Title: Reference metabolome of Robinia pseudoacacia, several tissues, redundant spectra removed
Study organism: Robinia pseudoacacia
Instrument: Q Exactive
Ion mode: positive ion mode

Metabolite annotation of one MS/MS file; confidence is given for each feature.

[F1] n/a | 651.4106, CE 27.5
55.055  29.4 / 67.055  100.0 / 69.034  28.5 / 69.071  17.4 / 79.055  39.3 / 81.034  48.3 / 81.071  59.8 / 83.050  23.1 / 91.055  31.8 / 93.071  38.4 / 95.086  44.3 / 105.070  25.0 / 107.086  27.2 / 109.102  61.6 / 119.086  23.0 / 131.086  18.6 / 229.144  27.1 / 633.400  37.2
Composition C36H59O10+; not identified further.
Peak assignments: 633.400 C36H57O9+ | 229.144 C12H21O4+ | 131.086 C10H11+ | 119.086 C9H11+ | 109.102 C8H13+ | 107.086 C8H11+ | 105.070 C8H9+ | 95.086 C7H11+ | 93.071 C7H9+ | 91.055 C7H7+ | 83.050 C5H7O+ | 81.071 C6H9+ | 81.034 C5H5O+ | 79.055 C6H7+ | 69.071 C5H9+ | 69.034 C4H5O+ | 67.055 C5H7+ | 55.055 C4H7+

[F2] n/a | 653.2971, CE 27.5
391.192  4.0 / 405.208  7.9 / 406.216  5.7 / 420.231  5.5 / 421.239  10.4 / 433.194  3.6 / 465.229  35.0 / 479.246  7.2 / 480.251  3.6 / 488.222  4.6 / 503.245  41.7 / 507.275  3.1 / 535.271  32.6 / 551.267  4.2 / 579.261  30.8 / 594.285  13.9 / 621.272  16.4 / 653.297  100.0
C37H41N4O7+; most likely C37H40N4O7 as [M+H]+. No structure assigned. Class: Tetrapyrroles and derivatives.
Peak assignments: 653.297 precursor | 621.272 C36H37N4O6+ | 579.261 C34H35N4O5+ | 551.267 C33H35N4O4+ | 488.222 C33H30NO3+ | 479.246 C30H31N4O2+
Ranked candidates for C37H40N4O7 [M+H]+: C=Cc1c(C)c2cc3nc(c4c5nc(cc6[nH]c(cc1[nH]2)c(C)c6CC)C(C)=C5C(=O)OC4(OC)C(=O)OC)C(CCC(=O)OC)C3C 0.30 | C=Cc1c2[nH]c(c1C)C=C1N=C(C(=C(O)C(=O)OC)C3=NC(=CC4=NC(=C2)C(C)=C4CC)C(C)=C3C(=O)OC)C(CCC(=O)OC)C1C 0.24 | CCC1=C(C=O)c2cc3[nH]c(cc4nc(c5c6[nH]c(cc1n2)c(C)c6C(=O)C5(OC)C(=O)OC)C(CCC(=O)OC)C4C)c(C)c3CC (in silico) 0.03 | other 0.43

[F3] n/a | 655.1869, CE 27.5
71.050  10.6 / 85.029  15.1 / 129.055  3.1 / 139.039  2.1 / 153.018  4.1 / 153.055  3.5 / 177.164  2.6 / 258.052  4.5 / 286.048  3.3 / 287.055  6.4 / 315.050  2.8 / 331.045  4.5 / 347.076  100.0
Composition C29H35O17+; not identified further. Class: Flavonoids.
Peak assignments: 347.076 C17H15O8+ | 331.045 C16H11O8+ | 287.055 C15H11O6+ | 153.018 C7H5O4+ | 85.029 C4H5O2+ | 71.050 C4H7O+

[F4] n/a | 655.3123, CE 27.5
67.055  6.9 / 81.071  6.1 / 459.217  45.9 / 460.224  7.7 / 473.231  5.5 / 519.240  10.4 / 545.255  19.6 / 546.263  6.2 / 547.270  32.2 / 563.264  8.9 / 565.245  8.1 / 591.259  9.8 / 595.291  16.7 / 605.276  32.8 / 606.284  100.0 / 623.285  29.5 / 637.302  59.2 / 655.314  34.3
C37H43N4O7+; most likely C37H42N4O7 as [M+H]+. No structure assigned. Class: Tetrapyrroles and derivatives.
Peak assignments: 655.314 precursor | 637.302 C37H41N4O6+ | 606.284 C36H38N4O5+• | 605.276 C36H37N4O5+ | 595.291 C35H39N4O5+ | 565.245 C33H33N4O5+ | 460.224 C27H30N3O4+ | 459.217 C29H31O5+ | 81.071 C6H9+ | 67.055 C5H7+
Ranked candidates for C37H42N4O7 [M+H]+: C=Cc1c(C)c2cc3[nH]c(cc4nc(c(CC(=O)OC)c5nc(cc1[nH]2)C(C)=C5C(=O)OC)C(CCC(=O)OC)C4C)c(C)c3CCO 0.08 | CCC1c2cc3[nH]c4c(c3C)C(=O)C(C(=O)OC)c4c3nc(cc4[nH]c(cc(n2)C1C)c(C(C)=O)c4C)C(C)C3CCC(=O)OCCO 0.03 | other 0.89

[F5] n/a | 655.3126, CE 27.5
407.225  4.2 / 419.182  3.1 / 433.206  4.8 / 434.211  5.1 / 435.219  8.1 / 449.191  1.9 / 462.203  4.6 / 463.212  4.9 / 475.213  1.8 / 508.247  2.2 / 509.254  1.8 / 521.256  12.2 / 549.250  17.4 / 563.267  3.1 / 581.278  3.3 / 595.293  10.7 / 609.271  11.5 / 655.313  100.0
C37H43N4O7+; most likely C37H42N4O7 as [M+H]+. No structure assigned. Class: Tetrapyrroles and derivatives.
Peak assignments: 655.313 precursor | 609.271 C35H37N4O6+ | 595.293 C35H39N4O5+ | 581.278 C34H37N4O5+ | 563.267 C34H35N4O4+ | 549.250 C33H33N4O4+ | 521.256 C32H33N4O3+ | 462.203 C26H28N3O5+ | 449.191 C34H25O+ | 433.206 C30H27NO2+• | 419.182 C21H27N2O7+ | 407.225 C27H27N4+

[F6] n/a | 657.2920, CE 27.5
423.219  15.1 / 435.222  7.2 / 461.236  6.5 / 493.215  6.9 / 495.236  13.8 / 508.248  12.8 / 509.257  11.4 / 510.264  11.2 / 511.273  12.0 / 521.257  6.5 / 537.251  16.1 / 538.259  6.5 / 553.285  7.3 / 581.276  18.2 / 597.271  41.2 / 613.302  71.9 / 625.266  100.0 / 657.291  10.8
C36H41N4O8+; most likely C36H40N4O8 as [M+H]+. No structure assigned. Class: Tetrapyrroles and derivatives.
Peak assignments: 657.291 precursor | 625.266 C35H37N4O7+ | 613.302 C35H41N4O6+ | 597.271 C34H37N4O6+ | 581.276 C34H37N4O5+ | 538.259 C34H36NO5+ | 521.257 C32H33N4O3+ | 510.264 C33H36NO4+ | 508.248 C33H34NO4+ | 495.236 C27H33N3O6+• | 461.236 C30H29N4O+

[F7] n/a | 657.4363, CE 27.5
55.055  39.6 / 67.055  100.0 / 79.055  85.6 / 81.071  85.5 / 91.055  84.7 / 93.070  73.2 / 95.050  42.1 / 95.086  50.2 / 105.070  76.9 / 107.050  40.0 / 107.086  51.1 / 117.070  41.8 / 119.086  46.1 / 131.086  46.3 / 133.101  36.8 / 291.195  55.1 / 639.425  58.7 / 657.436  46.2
Composition C39H61O8+; not identified further.
Peak assignments: 657.436 precursor | 639.425 C39H59O7+ | 291.195 C18H27O3+ | 133.101 C10H13+ | 131.086 C10H11+ | 119.086 C9H11+ | 117.070 C9H9+ | 107.086 C8H11+ | 107.050 C7H7O+ | 105.070 C8H9+ | 95.086 C7H11+ | 95.050 C6H7O+ | 93.070 C7H9+ | 91.055 C7H7+ | 81.071 C6H9+ | 79.055 C6H7+ | 67.055 C5H7+ | 55.055 C4H7+

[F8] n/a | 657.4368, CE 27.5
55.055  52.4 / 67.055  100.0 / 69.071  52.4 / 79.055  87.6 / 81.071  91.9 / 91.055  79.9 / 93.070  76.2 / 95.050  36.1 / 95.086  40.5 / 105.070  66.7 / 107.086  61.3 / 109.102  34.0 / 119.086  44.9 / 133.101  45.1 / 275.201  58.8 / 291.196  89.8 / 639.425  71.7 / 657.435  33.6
Composition C39H61O8+; not identified further.
Peak assignments: 657.435 precursor | 639.425 C39H59O7+ | 291.196 C18H27O3+ | 275.201 C18H27O2+ | 133.101 C10H13+ | 119.086 C9H11+ | 109.102 C8H13+ | 107.086 C8H11+ | 105.070 C8H9+ | 95.086 C7H11+ | 95.050 C6H7O+ | 93.070 C7H9+ | 91.055 C7H7+ | 81.071 C6H9+ | 79.055 C6H7+ | 69.071 C5H9+ | 67.055 C5H7+ | 55.055 C4H7+

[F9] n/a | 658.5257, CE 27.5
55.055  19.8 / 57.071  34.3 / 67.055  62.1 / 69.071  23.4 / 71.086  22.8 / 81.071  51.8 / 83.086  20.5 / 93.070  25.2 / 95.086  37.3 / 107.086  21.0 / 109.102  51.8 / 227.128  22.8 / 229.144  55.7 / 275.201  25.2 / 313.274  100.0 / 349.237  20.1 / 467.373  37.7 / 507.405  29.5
C37H72NO8+; most likely C37H68O8 as [M+NH4]+. No structure assigned.
Peak assignments: 467.373 C28H51O5+ | 349.237 C21H33O4+ | 313.274 C19H37O3+ | 275.201 C18H27O2+ | 229.144 C12H21O4+ | 227.128 C12H19O4+ | 109.102 C8H13+ | 107.086 C8H11+ | 95.086 C7H11+ | 93.070 C7H9+ | 83.086 C6H11+ | 81.071 C6H9+ | 71.086 C5H11+ | 69.071 C5H9+ | 67.055 C5H7+ | 57.071 C4H9+ | 55.055 C4H7+

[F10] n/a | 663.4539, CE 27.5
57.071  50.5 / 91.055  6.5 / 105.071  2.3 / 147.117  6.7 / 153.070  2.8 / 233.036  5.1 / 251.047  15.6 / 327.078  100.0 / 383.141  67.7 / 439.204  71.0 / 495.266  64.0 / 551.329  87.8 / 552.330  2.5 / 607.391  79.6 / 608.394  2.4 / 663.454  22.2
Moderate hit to Tris(2,4-di-tert-butylphenyl)phosphate, CC(C)(C)c1ccc(OP(=O)(Oc2ccc(C(C)(C)C)cc2C(C)(C)C)Oc2ccc(C(C)(C)C)cc2C(C)(C)C)c(C(C)(C)C)c1; C42H63O4P as [M+H]+. The formula is firmer than the structure. Belongs to Organic acids and derivatives > Organic phosphoric acids and derivatives.
Peak assignments: 663.454 precursor | 607.391 C38H56O4P+ | 551.329 C34H48O4P+ | 495.266 C30H40O4P+ | 439.204 C26H32O4P+ | 383.141 C22H24O4P+ | 327.078 C18H16O4P+

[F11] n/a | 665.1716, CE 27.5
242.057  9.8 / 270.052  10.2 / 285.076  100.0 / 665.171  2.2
Composition C30H33O17+; not identified further. Class: Flavonoids.
Peak assignments: 665.171 precursor | 285.076 C16H13O5+ | 270.052 C15H10O5+•

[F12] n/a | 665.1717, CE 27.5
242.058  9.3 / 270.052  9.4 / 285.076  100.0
Composition C30H33O17+; not identified further. Class: Flavonoids.
Peak assignments: 285.076 C16H13O5+

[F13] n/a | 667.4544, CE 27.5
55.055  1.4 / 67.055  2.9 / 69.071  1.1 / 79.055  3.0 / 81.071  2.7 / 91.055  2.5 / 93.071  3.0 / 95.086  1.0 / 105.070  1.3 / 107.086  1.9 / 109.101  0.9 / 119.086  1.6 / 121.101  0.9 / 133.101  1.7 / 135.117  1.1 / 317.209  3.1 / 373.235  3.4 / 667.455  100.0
C39H64NaO7+; most likely C39H64O7 as [M+Na]+. No structure assigned.
Peak assignments: 667.455 precursor | 373.235 C21H34NaO4+ | 317.209 C18H30NaO3+ | 135.117 C10H15+ | 133.101 C10H13+ | 121.101 C9H13+ | 119.086 C9H11+ | 109.101 C8H13+ | 107.086 C8H11+ | 105.070 C8H9+ | 95.086 C7H11+ | 93.071 C7H9+ | 91.055 C7H7+ | 81.071 C6H9+ | 79.055 C6H7+ | 69.071 C5H9+ | 67.055 C5H7+ | 55.055 C4H7+
Ranked candidates for C39H64O7 [M+Na]+: DG(9D3/9D3/0:0), CCCc1oc(CCCCCCCCC(=O)OCC(CO)OC(=O)CCCCCCCCc2oc(CCC)c(C)c2C)c(C)c1C 0.41 | CCCCCCc1ccc(CCCCCCCC(=O)OCC(O)COC(=O)CCCCCCCc2ccc(CCCCCC)o2)o1 0.07 | CCCc1oc(CCCCCCCCC(=O)OCC(O)COC(=O)CCCCCCCCc2oc(CCC)c(C)c2C)c(C)c1C (in silico) 0.04 | other 0.48

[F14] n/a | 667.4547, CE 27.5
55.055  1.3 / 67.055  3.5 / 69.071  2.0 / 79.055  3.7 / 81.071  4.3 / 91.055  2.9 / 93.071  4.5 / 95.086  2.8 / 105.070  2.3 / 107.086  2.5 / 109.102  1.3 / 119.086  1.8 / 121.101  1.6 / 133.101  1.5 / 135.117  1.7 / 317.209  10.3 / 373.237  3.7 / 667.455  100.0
C39H64NaO7+; most likely C39H64O7 as [M+Na]+. No structure assigned.
Peak assignments: 667.455 precursor | 373.237 C21H34NaO4+ | 317.209 C18H30NaO3+ | 135.117 C10H15+ | 133.101 C10H13+ | 121.101 C9H13+ | 119.086 C9H11+ | 109.102 C8H13+ | 107.086 C8H11+ | 105.070 C8H9+ | 95.086 C7H11+ | 93.071 C7H9+ | 91.055 C7H7+ | 81.071 C6H9+ | 79.055 C6H7+ | 69.071 C5H9+ | 67.055 C5H7+ | 55.055 C4H7+
Ranked candidates for C39H64O7 [M+Na]+: DG(9D3/9D3/0:0), CCCc1oc(CCCCCCCCC(=O)OCC(CO)OC(=O)CCCCCCCCc2oc(CCC)c(C)c2C)c(C)c1C 0.41 | CCCCCCc1ccc(CCCCCCCC(=O)OCC(O)COC(=O)CCCCCCCc2ccc(CCCCCC)o2)o1 0.07 | CCCc1oc(CCCCCCCCC(=O)OCC(O)COC(=O)CCCCCCCCc2oc(CCC)c(C)c2C)c(C)c1C (in silico) 0.04 | other 0.48

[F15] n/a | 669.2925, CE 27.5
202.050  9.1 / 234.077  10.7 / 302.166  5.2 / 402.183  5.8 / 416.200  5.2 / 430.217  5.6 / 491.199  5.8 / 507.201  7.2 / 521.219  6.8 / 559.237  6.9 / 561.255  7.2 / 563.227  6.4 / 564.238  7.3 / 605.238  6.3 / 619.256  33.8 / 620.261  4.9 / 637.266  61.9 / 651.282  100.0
C37H41N4O8+; most likely C37H40N4O8 as [M+H]+. No structure assigned. Class: Tetrapyrroles and derivatives.
Peak assignments: 651.282 C37H39N4O7+ | 637.266 C36H37N4O7+ | 619.256 C36H35N4O6+ | 507.201 C29H31O8+ | 491.199 C31H27N2O4+ | 430.217 C31H28NO+ | 302.166 C20H20N3+ | 234.077 C12H12NO4+ | 202.050 C11H8NO3+
Ranked candidates for C37H40N4O8 [M+H]+: C=Cc1c(C)c2cc3nc(c4c5nc(cc6[nH]c(cc1[nH]2)c(C)c6CC)C(C)=C5C(=O)OC4(O)C(=O)OC)C(CCC(=O)OCCO)C3C 0.10 | other 0.90

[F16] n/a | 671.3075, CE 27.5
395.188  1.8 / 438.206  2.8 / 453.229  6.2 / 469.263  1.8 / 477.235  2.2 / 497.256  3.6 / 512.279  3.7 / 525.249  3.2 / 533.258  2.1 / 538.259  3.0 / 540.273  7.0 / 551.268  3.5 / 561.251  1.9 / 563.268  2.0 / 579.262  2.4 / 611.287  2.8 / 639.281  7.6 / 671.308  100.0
C37H43N4O8+; most likely C37H42N4O8 as [M+H]+. No structure assigned. Class: Tetrapyrroles and derivatives.
Peak assignments: 671.308 precursor | 639.281 C36H39N4O7+ | 611.287 C35H39N4O6+ | 579.262 C34H35N4O5+ | 533.258 C35H35NO4+• | 512.279 C33H38NO4+ | 497.256 C30H33N4O3+ | 477.235 C23H33N4O7+ | 469.263 C31H35NO3+• | 395.188 C25H23N4O+
Ranked candidates for C37H42N4O8 [M+H]+: CCC1c2cc3[nH]c(c(C(=O)C(=O)OC)c4nc(cc5[nH]c(cc(n2)C1C)c(C(C)=O)c5C)C(C)C4CCC(=O)OC)c(C(=O)OC)c3C 0.10 | other 0.90

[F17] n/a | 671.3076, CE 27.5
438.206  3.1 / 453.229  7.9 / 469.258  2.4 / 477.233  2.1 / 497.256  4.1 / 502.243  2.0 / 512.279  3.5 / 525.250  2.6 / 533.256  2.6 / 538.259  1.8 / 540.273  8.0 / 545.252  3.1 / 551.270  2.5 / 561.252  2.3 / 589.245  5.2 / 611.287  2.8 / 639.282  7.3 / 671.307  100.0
C37H43N4O8+; most likely C37H42N4O8 as [M+H]+. No structure assigned. Class: Tetrapyrroles and derivatives.
Peak assignments: 671.307 precursor | 639.282 C36H39N4O7+ | 611.287 C35H39N4O6+ | 589.245 C35H33N4O5+ | 561.252 C34H33N4O4+ | 551.270 C35H37NO5+• | 545.252 C31H35N3O6+• | 538.259 C34H36NO5+ | 502.243 C27H36NO8+ | 477.233 C35H29N2+
Ranked candidates for C37H42N4O8 [M+H]+: CCC1c2cc3[nH]c(c(C(=O)C(=O)OC)c4nc(cc5[nH]c(cc(n2)C1C)c(C(C)=O)c5C)C(C)C4CCC(=O)OC)c(C(=O)OC)c3C 0.10 | other 0.90

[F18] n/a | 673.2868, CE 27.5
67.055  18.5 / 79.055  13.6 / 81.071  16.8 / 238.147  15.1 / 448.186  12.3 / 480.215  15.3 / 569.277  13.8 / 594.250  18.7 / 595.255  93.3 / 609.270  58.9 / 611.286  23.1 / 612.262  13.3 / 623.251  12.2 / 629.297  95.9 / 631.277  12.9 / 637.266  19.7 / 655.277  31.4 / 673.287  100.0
C36H41N4O9+; most likely C36H40N4O9 as [M+H]+. No structure assigned. Class: Tetrapyrroles and derivatives.
Peak assignments: 673.287 precursor | 655.277 C36H39N4O8+ | 637.266 C36H37N4O7+ | 631.277 C34H39N4O8+ | 629.297 C35H41N4O7+ | 623.251 C35H35N4O7+ | 611.286 C35H39N4O6+ | 609.270 C35H37N4O6+ | 595.255 C34H35N4O6+ | 448.186 C25H26N3O5+ | 238.147 C16H18N2+• | 81.071 C6H9+ | 79.055 C6H7+ | 67.055 C5H7+

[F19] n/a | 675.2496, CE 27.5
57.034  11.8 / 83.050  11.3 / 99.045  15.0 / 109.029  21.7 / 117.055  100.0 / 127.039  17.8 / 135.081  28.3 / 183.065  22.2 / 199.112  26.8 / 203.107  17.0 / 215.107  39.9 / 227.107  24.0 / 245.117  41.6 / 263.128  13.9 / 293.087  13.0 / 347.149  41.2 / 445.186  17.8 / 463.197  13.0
Best ion formula, uncertain: C30H43O17+.
Peak assignments: 463.197 C24H31O9+ | 445.186 C24H29O8+ | 347.149 C19H23O6+ | 293.087 C11H17O9+ | 263.128 C15H19O4+ | 245.117 C15H17O3+ | 227.107 C15H15O2+ | 215.107 C14H15O2+ | 203.107 C13H15O2+ | 199.112 C14H15O+ | 183.065 C9H11O4+ | 135.081 C9H11O+ | 127.039 C6H7O3+ | 117.055 C5H9O3+ | 109.029 C6H5O2+ | 99.045 C5H7O2+ | 83.050 C5H7O+ | 57.034 C3H5O+

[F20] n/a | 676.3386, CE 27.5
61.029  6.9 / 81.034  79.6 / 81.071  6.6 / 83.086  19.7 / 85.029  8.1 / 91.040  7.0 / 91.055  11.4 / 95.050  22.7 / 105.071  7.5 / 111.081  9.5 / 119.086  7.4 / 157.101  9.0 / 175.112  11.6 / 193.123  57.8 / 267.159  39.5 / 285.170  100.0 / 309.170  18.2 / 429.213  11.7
Formula only (level 4): ion C28H54NO17+; adduct uncertain.
Peak assignments: 309.170 C17H25O5+ | 285.170 C15H25O5+ | 267.159 C15H23O4+ | 193.123 C12H17O2+ | 175.112 C12H15O+ | 157.101 C12H13+ | 119.086 C9H11+ | 111.081 C7H11O+ | 105.071 C8H9+ | 95.050 C6H7O+ | 91.055 C7H7+ | 91.040 C3H7O3+ | 85.029 C4H5O2+ | 83.086 C6H11+ | 81.071 C6H9+ | 81.034 C5H5O+ | 61.029 C2H5O2+
